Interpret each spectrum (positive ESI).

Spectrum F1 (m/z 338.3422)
338.3421:100[C22H44NO+ (precursor)] 321.3153:51[C22H41O+ (NH3 lost)] 303.3056:51[C22H39+ (H2O + NH3 lost)] 149.1325:74[C11H17+] 139.1124:43[C9H15O+] 135.1170:97[C10H15+] 128.1072:53[C7H14NO+] 125.0957:39[C8H13O+] 121.1015:72[C9H13+] 114.0920:66[C6H12NO+] 111.1171:38[C8H15+] 111.0805:55[C7H11O+] 109.1012:45[C8H13+] 107.0863:45[C8H11+] 100.0763:60[C5H10NO+] 97.1016:84[C7H13+] 95.0861:52[C7H11+] 83.0865:73[C6H11+]
Assignment: Composition C22H44NO+; not identified further. Class: Fatty Acyls. Estimated probability 1.00. Elutes at 9.8 min.

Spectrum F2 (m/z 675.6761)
575.5033:4 340.3491:3 339.3457:27 338.3423:100[C22H44NO+] 322.3192:6 321.3156:28[C22H41O+] 304.3065:4 303.3052:15[C22H39+] 268.2629:3 212.2016:3 198.1854:4 184.1703:4 184.0736:3 156.1384:4 149.1327:4[C11H17+] 135.1175:4 128.1075:3 114.0916:3
Assignment: Composition C44H87N2O2+; not identified further. Class: Fatty Acyls. Estimated probability 0.99. Elutes at 9.8 min.

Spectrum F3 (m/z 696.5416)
696.5403:8[C40H74NO8+ (precursor)] 597.4843:2 535.4930:3 534.4922:5 519.4963:4 518.4951:10[C34H64NO2+] 517.4816:10 516.4781:21[C34H62NO2+] 504.4775:4[C33H62NO2+] 281.2665:2 280.2647:11[C18H34NO+] 272.2612:5 264.2626:4 263.2570:23 262.2532:100[C18H32N+] 250.2531:14[C17H32N+] 245.2279:4 233.2258:3
Assignment: Likely formula C40H73NO8 ([M+H]+, ion C40H74NO8+). Class: Sphingolipids. Estimated probability 0.99. Elutes at 10.0 min.

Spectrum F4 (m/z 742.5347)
722.5578:17 603.5275:14 602.5235:35 601.5200:80[C39H69O4+] 575.5017:12 561.5086:8 560.5033:24[C36H66NO3+] 544.5092:12[C36H66NO2+] 543.4988:14 542.4954:33[C36H64NO2+] 530.4913:11 308.2933:9 280.2626:15 265.2560:7 263.2563:25 262.2537:100[C18H32N+] 250.2527:16[C17H32N+] 184.0709:20
Assignment: Composition C41H77NO8P+; not identified further. Class: Glycerophospholipids. Estimated probability 0.92. Elutes at 10.1 min.

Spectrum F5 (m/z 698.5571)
681.5504:4 680.5459:8[C40H74NO7+ (H2O lost)] 602.5264:2 601.5225:5[C39H69O4+ (CH7NO4 lost)] 519.4979:6 518.4924:14 502.4985:2 501.4875:2 500.4830:8[C34H62NO+] 488.4836:2 281.2670:3 280.2642:15[C18H34NO+] 263.2560:19 262.2529:100[C18H32N+] 256.2632:3 250.2533:7[C17H32N+] 245.2278:2 184.0738:5
Assignment: Likely formula C40H75NO8 ([M+H]+, ion C40H76NO8+). Class: Sphingolipids. Estimated probability 0.99. Elutes at 10.2 min.

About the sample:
Source given for the study: food metagenome
MS platform: maXis
Material: food and beverage
Extract: ethanol
Method: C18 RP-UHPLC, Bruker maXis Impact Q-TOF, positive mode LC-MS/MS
Title: Global Foodomics dataset 3500
MassIVE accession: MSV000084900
